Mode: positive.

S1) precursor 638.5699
(95.0854, 27.8) C7H11+; (264.2680, 22.0) C18H34N+; (265.2549, 20.0); (265.2689, 21.2); (266.2838, 32.2) C18H36N+; (282.2789, 21.3) C18H36NO+; (283.2625, 100.0) C18H35O2+; (284.2945, 63.6) C18H38NO+; (296.3307, 20.7) C20H42N+; (300.2888, 34.8) C18H38NO2+; (301.2930, 25.6); (310.3094, 38.4) C20H40NO+; (311.2925, 97.4) C20H39O2+; (352.3929, 21.7) C24H50N+; (354.3763, 20.3); (372.3643, 19.2); (620.5909, 60.4); (620.6428, 79.1)
Assignment: Composition C39H76NO5+; not identified further. Estimated probability 0.94. RT = 62.0 min

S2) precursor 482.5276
(170.1898, 3.2) C11H24N+; (198.2212, 1.6) C13H28N+; (212.2368, 0.6) C14H30N+; (226.2524, 10.9) C15H32N+; (230.2472, 1.1) C14H32NO+; (240.2679, 2.1) C16H34N+; (254.2836, 8.8) C17H36N+; (258.2785, 0.9) C16H36NO+; (268.2993, 8.6) C18H38N+; (272.2944, 0.9) C17H38NO+; (282.3149, 2.1) C19H40N+; (296.3304, 10.8) C20H42N+; (300.3255, 1.2) C19H42NO+; (324.3612, 1.5) C22H46N+; (352.3925, 3.6) C24H50N+; (356.3867, 0.6) C23H50NO+; (464.5182, 9.3) C32H66N+ (H2O lost); (482.5282, 100.0) precursor
Assignment: Likely formula C32H67NO ([M+H]+, ion C32H68NO+). Likely class: Organonitrogen compounds. Estimated probability 0.95. RT = 62.6 min.
Structure candidates for C32H67NO [M+H]+, most likely first: CCCCCCCCCCCCCCCCCC[NH+]([O-])CCCCCCCCCCCCCC (in silico) (0.07); N,N-dihexadecylhydroxylamine, CCCCCCCCCCCCCCCCN(O)CCCCCCCCCCCCCCCC (0.06); something else (0.87)

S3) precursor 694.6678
(95.0854, 22.2) C7H11+; (97.1010, 18.3) C7H13+; (109.1010, 14.8) C8H13+; (121.1007, 9.2) C9H13+; (135.1164, 10.3) C10H15+; (252.2676, 11.2) C17H34N+; (264.2680, 76.6) C18H34N+; (265.2522, 25.3) C18H33O+; (282.2786, 100.0) C18H36NO+; (292.2993, 57.6) C20H38N+; (293.2832, 20.3) C20H37O+; (300.2889, 77.7) C18H38NO2+; (310.3098, 81.5) C20H40NO+; (318.2993, 18.3) C18H40NO3+; (328.3200, 60.3) C20H42NO2+; (346.3301, 13.6) C20H44NO3+; (658.6483, 33.4) C44H84NO2+ (2 H2O lost); (676.6583, 63.6) C44H86NO3+ (H2O lost)
Assignment: Likely formula C44H87NO4 ([M+H]+, ion C44H88NO4+). Likely class: Sphingolipids. Estimated probability 0.95. RT = 62.9 min

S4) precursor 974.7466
(109.1016, 6.3) C8H13+; (184.0724, 9.7); (189.1024, 5.5); (210.1664, 6.0); (218.8198, 5.1); (252.2686, 6.9) C17H34N+; (264.2679, 100.0) C18H34N+; (282.2766, 11.8); (298.8314, 5.6); (405.3055, 5.3); (603.5435, 6.5); (632.6279, 5.9); (782.6689, 6.1)
Assignment: Likely formula C54H103NO13 ([M+H]+, ion C54H104NO13+). Estimated probability 0.96. RT = 62.9 min

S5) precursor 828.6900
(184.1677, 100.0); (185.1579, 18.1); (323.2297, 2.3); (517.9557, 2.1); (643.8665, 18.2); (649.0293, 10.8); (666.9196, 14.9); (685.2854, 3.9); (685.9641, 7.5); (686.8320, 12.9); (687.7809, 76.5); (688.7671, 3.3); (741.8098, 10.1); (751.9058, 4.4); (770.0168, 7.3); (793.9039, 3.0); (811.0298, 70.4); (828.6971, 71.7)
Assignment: Unknown. RT = 63.5 min

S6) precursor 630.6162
(95.0854, 7.6) C7H11+; (97.1010, 4.6) C7H13+; (109.1009, 5.3) C8H13+; (111.1165, 2.2); (121.1008, 4.6) C9H13+; (123.1165, 2.5); (135.1163, 3.9); (149.1319, 2.0); (252.2678, 13.1) C17H34N+; (253.2712, 8.6); (264.2679, 100.0) C18H34N+; (265.2712, 70.3); (282.2784, 24.0) C18H36NO+; (283.2815, 15.1); (292.2990, 5.2) C20H38N+; (293.3024, 4.0); (613.6100, 4.0); (630.6149, 4.6) precursor
Assignment: Composition C42H80NO2+; not identified further. Likely class: Sphingolipids. Estimated probability 1.00. RT = 64.2 min

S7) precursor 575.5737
(95.0854, 100.0) C7H11+; (97.1011, 45.2) C7H13+; (109.1009, 97.6) C8H13+; (111.1166, 29.7) C8H15+; (113.0595, 75.3) C6H9O2+; (121.1009, 36.4) C9H13+; (123.0801, 23.0) C8H11O+; (123.1166, 83.4) C9H15+; (135.1163, 32.6) C10H15+; (137.0957, 28.9) C9H13O+; (137.1321, 64.0) C10H17+; (151.1114, 24.5) C10H15O+; (151.1477, 56.0) C11H19+; (155.1062, 34.1) C9H15O2+; (165.1632, 25.7) C12H21+; (179.1427, 23.1) C12H19O+; (517.4451, 26.6); (575.5692, 35.7) precursor
Assignment: Best ion formula, uncertain: C39H75O2+. Estimated probability 0.56. RT = 64.6 min

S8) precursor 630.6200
(95.0853, 1.2); (236.2364, 7.9) C16H30N+; (250.2520, 3.2); (252.2678, 10.6) C17H34N+; (254.2471, 1.1); (262.2523, 29.5) C18H32N+; (264.2679, 100.0) C18H34N+; (280.2627, 6.0) C18H34NO+; (282.2784, 18.9) C18H36NO+; (290.2832, 3.3); (600.6027, 2.0); (612.6063, 5.5) C42H78NO+ (H2O lost); (630.6152, 11.3) precursor
Assignment: Likely formula C42H81NO3 ([M+H-H2O]+, ion C42H80NO2+). Estimated probability 0.98. RT = 64.7 min

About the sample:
Source: Homo sapiens
MS platform: LTQ Orbitrap Velos
Study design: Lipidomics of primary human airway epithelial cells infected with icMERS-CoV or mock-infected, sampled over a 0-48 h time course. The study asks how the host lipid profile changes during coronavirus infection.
Run details: method: lipidomics LC-MS/MS positive mode, HSS T3 column, LTQ Orbitrap Velos; material: primary human airway epithelial cells; treatment: icMERS-CoV infection; time: 36 h
Dataset: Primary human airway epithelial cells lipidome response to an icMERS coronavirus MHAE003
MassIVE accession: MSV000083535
